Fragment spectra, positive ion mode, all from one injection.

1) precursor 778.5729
	116.144 0.04 C7H18N+
	184.073 0.21 C5H15NO4P+
	185.077 0.05
	304.265 0.04
	307.302 0.04
	387.289 1.00 C25H39O3+
	392.292 0.51
	510.298 0.06 C27H45NO6P+
	637.551 0.44
	760.560 0.04
Interpretation: Composition C45H81NO7P+; not identified further. Likely class: Glycerophospholipids. Retention 455 s.

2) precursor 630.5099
	243.209 0.04 C18H27+
	259.207 0.05 C18H27O+
	311.257 0.15 C19H35O3+
	333.242 0.11 C21H33O3+
	335.259 0.27 C21H35O3+
	337.274 0.35 C21H37O3+
	359.261 0.03 C23H35O3+
	595.473 0.33 C39H63O4+ loss of H2O + NH3
	613.482 0.45 C39H65O5+ loss of NH3
	630.506 1.00 C39H68NO5+ (precursor)
Interpretation: Level 3: DG 36:6 | C39H64O5 | [M+NH4]+. Sum composition; the individual chains are not resolved. Retention 398 s.

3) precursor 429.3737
	149.096 0.10 C10H13O+
	163.112 0.21 C11H15O+
	165.091 0.79 C10H13O2+
	177.091 0.11 C11H13O2+
	191.107 0.14 C12H15O2+
	205.122 0.16 C13H17O2+
	219.138 0.11 C14H19O2+
	401.343 0.11 C27H45O2+ loss of C2H4
	411.363 0.10 C29H47O+ loss of H2O
	429.372 1.00 C29H49O2+ (precursor)
Interpretation: Composition C29H49O2+; not identified further. Retention 327 s.

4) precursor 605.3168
	215.142 0.02 C15H19O+
	223.050 0.05
	271.204 0.05 C19H27O+
	279.114 0.15
	297.123 0.02
	335.176 0.12
	493.191 0.02
	549.253 0.03
	587.503 0.02
	605.315 1.00 C33H51O6P2+ (precursor)
Interpretation: C33H50O6P2, [M+H]+: Bis (2,4-di-tert-butylphenyl) pentaerythritol diphosphite or an isomer (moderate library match). CC(C)(C)c1ccc(OP2OCC3(CO2)COP(Oc2ccc(C(C)(C)C)cc2C(C)(C)C)OC3)c(C(C)(C)C)c1. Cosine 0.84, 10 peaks. Retention 446 s.

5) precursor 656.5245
	121.102 0.02
	227.179 0.02
	237.220 0.02
	269.225 0.02
	293.227 0.07 C22H29+
	311.258 1.00 C19H35O3+
	385.273 0.23 C25H37O3+
	621.484 0.19 C41H65O4+ loss of H2O + NH3
	639.496 0.22 C41H67O5+ loss of NH3
	656.524 0.88 C41H70NO5+ (precursor)
Interpretation: Lipid: DG 16:1_22:6 (C41H66O5, [M+NH4]+). Chain lengths come from the fragments; sn-positions and double-bond positions are open. Retention 421 s.

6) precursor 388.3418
	71.087 0.03
	101.061 0.08 C5H9O2+
	111.045 0.17 C6H7O2+
	129.054 0.58 C6H9O3+
	147.065 0.18 C6H11O4+
	241.179 0.16
	259.190 0.20 C14H27O4+ loss of C8H19N
	371.226 0.04
	371.316 1.00 C22H43O4+ loss of NH3
	388.344 0.12 C22H46NO4+ (precursor)
Interpretation: Composition C22H46NO4+; not identified further. Retention 236 s.

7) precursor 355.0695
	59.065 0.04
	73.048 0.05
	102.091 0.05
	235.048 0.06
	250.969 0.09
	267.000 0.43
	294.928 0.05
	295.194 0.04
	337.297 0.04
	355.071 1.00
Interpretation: Not annotated. Retention 176 s.

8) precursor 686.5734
	297.257 0.10 C22H33+
	313.252 0.08 C22H33O+
	315.268 0.19 C22H35O+
	337.273 0.96 C21H37O3+
	339.288 0.29 C21H39O3+
	387.289 0.19 C25H39O3+
	389.304 0.71 C25H41O3+
	651.533 0.57 C43H71O4+ loss of H2O + NH3
	669.542 1.00 C43H73O5+ loss of NH3
	686.568 0.66 C43H76NO5+ (precursor)
Interpretation: Level 3: DG 18:2_22:4 | C43H72O5 | [M+NH4]+. Retention 457 s.

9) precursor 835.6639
	184.074 0.01
	652.599 0.13
	776.592 0.22 C44H84NNaO6P+ loss of C3H9N
	835.663 1.00 C47H93N2NaO6P+ (precursor)
Interpretation: Lipid SM 42:2;O2 (C47H93N2O6P, [M+Na]+); chains and positions are not fixed. Retention 465 s.

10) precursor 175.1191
	60.058 0.09
	70.067 0.49
	71.051 0.01
	72.083 0.01
	112.086 0.03 C5H10N3+ loss of CH5NO2
	116.071 0.16 C5H10NO2+ loss of CH5N3
	130.097 0.11 C5H12N3O+ loss of CH3NO
	157.109 0.02 C6H13N4O+ loss of H2O
	158.092 0.13 C6H12N3O2+ loss of NH3
	175.118 1.00 C6H15N4O2+ (precursor)
Interpretation: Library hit: Arginine; C6H14N4O2; [M+H]+; C(N)(CCCNC(=N)N)C(=O)O. A positional isomer or stereoisomer could give the same spectrum. Retention 475 s.

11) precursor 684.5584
	265.251 0.02
	293.225 0.06 C22H29+
	311.237 0.11 C22H31O+
	337.274 0.04
	339.289 1.00 C21H39O3+
	385.273 0.20 C25H37O3+
	649.515 0.17 C43H69O4+ loss of H2O + NH3
	667.462 0.03
	667.527 0.27 C43H71O5+ loss of NH3
	684.554 0.77 C43H74NO5+ (precursor)
Interpretation: Lipid: DG 18:1_22:6 (C43H70O5, [M+NH4]+). Double-bond positions are not determined. Retention 457 s.

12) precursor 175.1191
	60.058 0.12
	70.067 0.61
	71.049 0.02 C4H7O+ loss of C2H8N4O
	72.083 0.02
	112.086 0.03 C5H10N3+ loss of CH5NO2
	116.070 0.17 C5H10NO2+ loss of CH5N3
	130.097 0.12 C5H12N3O+ loss of CH3NO
	157.109 0.03 C6H13N4O+ loss of H2O
	158.092 0.12 C6H12N3O2+ loss of NH3
	175.118 1.00 C6H15N4O2+ (precursor)
Interpretation: C6H14N4O2, seen as [M+H]+. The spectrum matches Arginine, N=C(N)NCCCC(N)C(=O)O (MSI level 2). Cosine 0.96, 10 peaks. Retention 322 s.

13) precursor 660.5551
	203.179 0.06 C15H23+
	269.227 0.10 C20H29+
	287.237 0.17 C20H31O+
	313.272 0.15 C19H37O3+
	339.290 1.00 C21H39O3+
	361.274 0.19 C23H37O3+
	387.290 0.09 C25H39O3+
	625.519 0.56 C41H69O4+ loss of H2O + NH3
	643.529 0.51 C41H71O5+ loss of NH3
	660.554 0.51 C41H74NO5+ (precursor)
Interpretation: Level 3: DG 38:5 | C41H70O5 | [M+NH4]+. Retention 461 s.

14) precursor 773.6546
	86.097 0.01
	125.000 0.01
	184.073 0.47 C5H15NO4P+
	631.563 0.05
	632.567 0.61
	633.572 0.01
	755.641 0.04 C44H88N2O5P+ loss of H2O
	771.179 0.02
	773.644 1.00 C44H90N2O6P+ (precursor)
Interpretation: Fragments are those of a sphingomyelin. Mass fits SM 39:1;O2, C44H89N2O6P, as [M+H]+. Only the total of carbons and double bonds is known. Retention 457 s.

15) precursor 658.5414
	203.178 0.06 C15H23+
	269.225 0.10 C20H29+
	287.236 0.14 C20H31O+
	311.256 0.03
	337.272 1.00 C21H37O3+
	361.273 0.23 C23H37O3+
	387.289 0.03
	623.501 0.20 C41H67O4+ loss of H2O + NH3
	641.511 0.38 C41H69O5+ loss of NH3
	658.537 0.33 C41H72NO5+ (precursor)
Interpretation: DG 18:2_20:4, C41H68O5, [M+NH4]+; diacylglycerol by its class-specific fragments. Chain lengths come from the fragments; sn-positions and double-bond positions are open. Retention 431 s.

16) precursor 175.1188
	60.059 0.08
	70.067 0.42
	71.052 0.01
	72.083 0.01
	112.087 0.02 C5H10N3+ loss of CH5NO2
	116.070 0.15 C5H10NO2+ loss of CH5N3
	130.097 0.09 C5H12N3O+ loss of CH3NO
	157.108 0.02 C6H13N4O+ loss of H2O
	158.092 0.09 C6H12N3O2+ loss of NH3
	175.119 1.00 C6H15N4O2+ (precursor)
Interpretation: [M+H]+ of Arginine (C6H14N4O2); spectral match. OC(=O)C(N)CCCNC(=N)N A positional isomer or stereoisomer could give the same spectrum. Retention 131 s.

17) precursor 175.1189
	60.057 0.10
	70.067 0.49
	71.050 0.02 C4H7O+ loss of C2H8N4O
	72.083 0.01
	112.088 0.02 C5H10N3+ loss of CH5NO2
	116.070 0.14 C5H10NO2+ loss of CH5N3
	130.097 0.11 C5H12N3O+ loss of CH3NO
	157.108 0.02 C6H13N4O+ loss of H2O
	158.092 0.11 C6H12N3O2+ loss of NH3
	175.119 1.00 C6H15N4O2+ (precursor)
Interpretation: Arginine, C6H14N4O2, [M+H]+, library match (level 2). SMILES NC(=N)NCCCC(N)C(=O)O. Retention 173 s.

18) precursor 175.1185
	60.058 0.10
	70.067 0.54
	71.050 0.01 C4H7O+ loss of C2H8N4O
	72.083 0.01
	112.088 0.03 C5H10N3+ loss of CH5NO2
	116.071 0.14 C5H10NO2+ loss of CH5N3
	130.097 0.13 C5H12N3O+ loss of CH3NO
	157.108 0.03 C6H13N4O+ loss of H2O
	158.092 0.12 C6H12N3O2+ loss of NH3
	175.119 1.00 C6H15N4O2+ (precursor)
Interpretation: [M+H]+, C6H14N4O2, N=C(N)NCCCC(N)C(=O)O, Arginine [level 2] No standard was run, so an isomer is possible. Retention 307 s.

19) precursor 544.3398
	86.097 0.04
	104.107 0.01
	125.000 0.07 C2H6O4P+
	166.062 0.01
	184.073 1.00 C5H15NO4P+
	258.111 0.01
	526.329 0.19 C28H49NO6P+ loss of H2O
	542.608 0.03
	544.338 0.90 C28H51NO7P+ (precursor)
Interpretation: Composition C28H51NO7P+; not identified further. Retention 69 s.

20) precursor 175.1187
	60.057 0.10
	70.067 0.46
	71.051 0.01
	72.082 0.02 C4H10N+ loss of C2H5N3O2
	112.088 0.02 C5H10N3+ loss of CH5NO2
	116.071 0.14 C5H10NO2+ loss of CH5N3
	130.097 0.10 C5H12N3O+ loss of CH3NO
	157.108 0.03 C6H13N4O+ loss of H2O
	158.094 0.11 C6H12N3O2+ loss of NH3
	175.119 1.00 C6H15N4O2+ (precursor)
Interpretation: Neutral formula C6H14N4O2 ([M+H]+); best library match Arginine, SMILES N=C(N)NCCCC(N)C(=O)O. Retention 163 s.

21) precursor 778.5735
	385.274 0.02
	386.276 0.04
	387.281 0.03
	389.305 0.47 C25H41O3+
	390.278 0.23
	393.296 0.02
	512.311 0.04 C27H47NO6P+
	637.555 0.67 C43H73O3+ loss of C2H8NO4P
	760.562 0.02
	778.572 1.00 C45H81NO7P+ (precursor)
Interpretation: Likely formula C45H80NO7P ([M+H]+, ion C45H81NO7P+). Likely class: Glycerophospholipids. Retention 433 s.

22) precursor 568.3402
	86.097 0.02 C5H12N+
	104.107 0.02 C5H14NO+
	125.000 0.04 C2H6O4P+
	184.073 0.82 C5H15NO4P+
	509.257 0.02
	550.329 0.13
	566.531 0.02
	568.338 1.00 C30H51NO7P+ (precursor)
Interpretation: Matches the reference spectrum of LPC 22:6: C30H50NO7P, ion [M+H]+. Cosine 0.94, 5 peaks. Retention 76 s.

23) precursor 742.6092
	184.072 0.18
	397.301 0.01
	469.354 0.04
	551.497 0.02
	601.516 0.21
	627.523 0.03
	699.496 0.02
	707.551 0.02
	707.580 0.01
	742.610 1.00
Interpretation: Unknown. Retention 444 s.

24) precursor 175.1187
	60.058 0.11
	70.067 0.53
	71.052 0.01
	72.084 0.02
	112.086 0.03 C5H10N3+ loss of CH5NO2
	116.071 0.15 C5H10NO2+ loss of CH5N3
	130.097 0.14 C5H12N3O+ loss of CH3NO
	157.109 0.02 C6H13N4O+ loss of H2O
	158.091 0.12 C6H12N3O2+ loss of NH3
	175.118 1.00 C6H15N4O2+ (precursor)
Interpretation: Putatively Arginine (C6H14N4O2, [M+H]+): N=C(N)NCCCC(N)C(=O)O. Retention 521 s.

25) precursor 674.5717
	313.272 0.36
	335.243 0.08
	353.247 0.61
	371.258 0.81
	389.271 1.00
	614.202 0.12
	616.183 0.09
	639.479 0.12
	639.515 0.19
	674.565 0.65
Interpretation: Unassigned. Retention 340 s.

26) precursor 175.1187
	60.058 0.10
	70.067 0.52
	71.050 0.02 C4H7O+ loss of C2H8N4O
	72.082 0.02
	112.088 0.03 C5H10N3+ loss of CH5NO2
	116.071 0.17 C5H10NO2+ loss of CH5N3
	130.098 0.12 C5H12N3O+ loss of CH3NO
	157.108 0.03 C6H13N4O+ loss of H2O
	158.092 0.11 C6H12N3O2+ loss of NH3
	175.119 1.00 C6H15N4O2+ (precursor)
Interpretation: Neutral formula C6H14N4O2 ([M+H]+); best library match Arginine, SMILES N=C(N)NCCCC(N)C(=O)O. Retention 511 s.

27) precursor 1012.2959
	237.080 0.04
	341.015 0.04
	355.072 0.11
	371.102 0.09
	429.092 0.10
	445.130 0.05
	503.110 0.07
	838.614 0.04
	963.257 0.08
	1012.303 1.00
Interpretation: No confident match or formula. Retention 488 s.

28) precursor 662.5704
	271.242 0.07 C20H31+
	289.253 0.16 C20H33O+
	337.274 0.20 C21H37O3+
	339.290 0.92 C21H39O3+
	363.290 0.74 C23H39O3+
	365.305 0.20 C23H41O3+
	553.496 0.03
	627.534 1.00 C41H71O4+ loss of H2O + NH3
	645.545 0.78 C41H73O5+ loss of NH3
	662.571 0.59 C41H76NO5+ (precursor)
Interpretation: diacylglycerol; DG 18:1_20:3; C41H72O5; [M+NH4]+. Retention 469 s.

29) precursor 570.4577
	89.060 0.03 C4H9O2+
	133.086 0.06 C6H13O3+
	177.112 0.04 C8H17O4+
	327.204 0.01 C14H31O8+
	371.227 0.32 C16H35O9+ loss of C13H29N
	511.278 0.05
	511.355 0.01
	512.363 0.06
	553.429 0.09 C29H61O9+ loss of NH3
	570.457 1.00 C29H64NO9+ (precursor)
Interpretation: Likely formula C29H60O9 ([M+NH4]+, ion C29H64NO9+). Retention 124 s.
Possible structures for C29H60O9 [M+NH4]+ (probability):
- 0.23 CCCCCCCCCCCC(C)OCCOCCOCCOCCOCCOCCOCCOCCO
- 0.06 CCCCCCCCCCCCCOCCOCCOCCOCCOCCOCCOCCOCCO
- 0.03 CCCCCCC(CCCCCC)OCCOCCOCCOCCOCCOCCOCCOCCO (in silico)
- 0.68 something else

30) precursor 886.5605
	266.189 0.02
	383.265 0.02
	385.275 0.89 C25H37O3+
	386.279 0.03
	387.290 1.00 C25H39O3+
	697.516 0.03
	851.511 0.07
	851.542 0.07
	869.527 0.43 C50H78O10P+ loss of NH3
	886.567 0.78 C50H81NO10P+ (precursor)
Interpretation: Likely formula C50H77O10P ([M+NH4]+, ion C50H81NO10P+). Retention 284 s.

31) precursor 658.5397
	311.256 0.29 C19H35O3+
	313.274 0.61 C19H37O3+
	337.274 0.36 C21H37O3+
	339.288 0.18 C21H39O3+
	361.273 0.06 C23H37O3+
	385.273 0.11 C25H37O3+
	387.291 0.04 C25H39O3+
	623.500 0.34 C41H67O4+ loss of H2O + NH3
	641.515 0.40 C41H69O5+ loss of NH3
	658.540 1.00 C41H72NO5+ (precursor)
Interpretation: Level 3: DG 38:6 | C41H68O5 | [M+NH4]+. Sum composition; the individual chains are not resolved. Retention 441 s.

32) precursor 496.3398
	86.098 0.06
	104.108 0.21 C5H14NO+
	125.000 0.10 C2H6O4P+
	184.073 0.62 C5H15NO4P+
	258.110 0.07
	313.274 0.15 C19H37O3+ loss of C5H14NO4P
	419.257 0.07 C21H40O6P+ loss of C3H11NO
	478.329 0.77 C24H49NO6P+ loss of H2O
	494.763 0.07
	496.339 1.00 C24H51NO7P+ (precursor)
Interpretation: Fragments are those of a lysophosphatidylcholine. Mass fits LPC 16:0, C24H50NO7P, as [M+H]+. Retention 96 s.

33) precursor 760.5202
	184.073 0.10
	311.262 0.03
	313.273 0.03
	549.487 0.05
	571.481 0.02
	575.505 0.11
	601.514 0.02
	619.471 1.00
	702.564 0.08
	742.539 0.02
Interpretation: Unassigned. Retention 321 s.

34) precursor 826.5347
	146.982 0.01 C2H5NaO4P+
	184.072 0.02
	621.485 0.01
	626.523 0.02
	643.469 0.13
	767.459 0.12 C43H69NaO8P+ loss of C3H9N
	808.584 0.06
	809.550 0.01
	826.538 1.00 C46H78NNaO8P+ (precursor)
Interpretation: Likely formula C46H78NO8P ([M+Na]+, ion C46H78NNaO8P+). Retention 329 s.

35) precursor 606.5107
	243.211 0.03
	261.221 0.07 C18H29O+
	309.242 0.25 C19H33O3+
	311.257 0.37 C19H35O3+
	335.257 0.34 C21H35O3+
	337.273 0.47 C21H37O3+
	339.291 0.03
	571.472 0.78 C37H63O4+ loss of H2O + NH3
	589.481 0.64 C37H65O5+ loss of NH3
	606.509 1.00 C37H68NO5+ (precursor)
Interpretation: Lipid: DG 34:4 (C37H64O5, [M+NH4]+). Retention 406 s.

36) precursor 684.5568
	293.226 0.06 C22H29+
	311.237 0.10 C22H31O+
	313.252 0.09 C22H33O+
	337.274 0.96 C21H37O3+
	339.289 1.00 C21H39O3+
	385.274 0.17 C25H37O3+
	387.289 0.16 C25H39O3+
	649.519 0.23 C43H69O4+ loss of H2O + NH3
	667.529 0.42 C43H71O5+ loss of NH3
	684.554 0.55 C43H74NO5+ (precursor)
Interpretation: diacylglycerol; DG 40:7; C43H70O5; [M+NH4]+. Sum composition; the individual chains are not resolved. Retention 446 s.

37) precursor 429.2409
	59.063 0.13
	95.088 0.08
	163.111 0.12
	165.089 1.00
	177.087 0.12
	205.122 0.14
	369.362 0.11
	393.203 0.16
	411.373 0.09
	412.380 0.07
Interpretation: No annotation. Retention 303 s.

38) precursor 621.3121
	223.052 0.11 C11H12O3P+
	271.206 0.10 C19H27O+
	279.115 0.13
	335.178 0.14
	397.061 0.05 C17H19O7P2+
	433.154 0.05 C19H31O7P2+ loss of C14H20
	453.123 0.20 C21H27O7P2+ loss of C12H24
	509.185 0.51 C25H35O7P2+ loss of C8H16
	565.248 0.38 C29H43O7P2+ loss of C4H8
	621.311 1.00 C33H51O7P2+ (precursor)
Interpretation: Likely formula C33H50O7P2 ([M+H]+, ion C33H51O7P2+). Retention 280 s.
Possible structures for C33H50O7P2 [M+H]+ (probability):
- 0.30 CC(C)(C)c1ccc(OP2OCC3(CO2)COP(=O)(Oc2ccc(C(C)(C)C)cc2C(C)(C)C)OC3)c(C(C)(C)C)c1
- 0.04 CC(C)(C)c1ccc(OP2(=O)OCC3(CO2)COP(=O)(c2ccc(C(C)(C)C)cc2C(C)(C)C)OC3)c(C(C)(C)C)c1 (in silico)
- 0.66 something else

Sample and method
Sample origin: Mus musculus
Sample: medium: high fat diet for 10 weeks; method: QTOF positive mode; genotype: knockout; material: liver
Title: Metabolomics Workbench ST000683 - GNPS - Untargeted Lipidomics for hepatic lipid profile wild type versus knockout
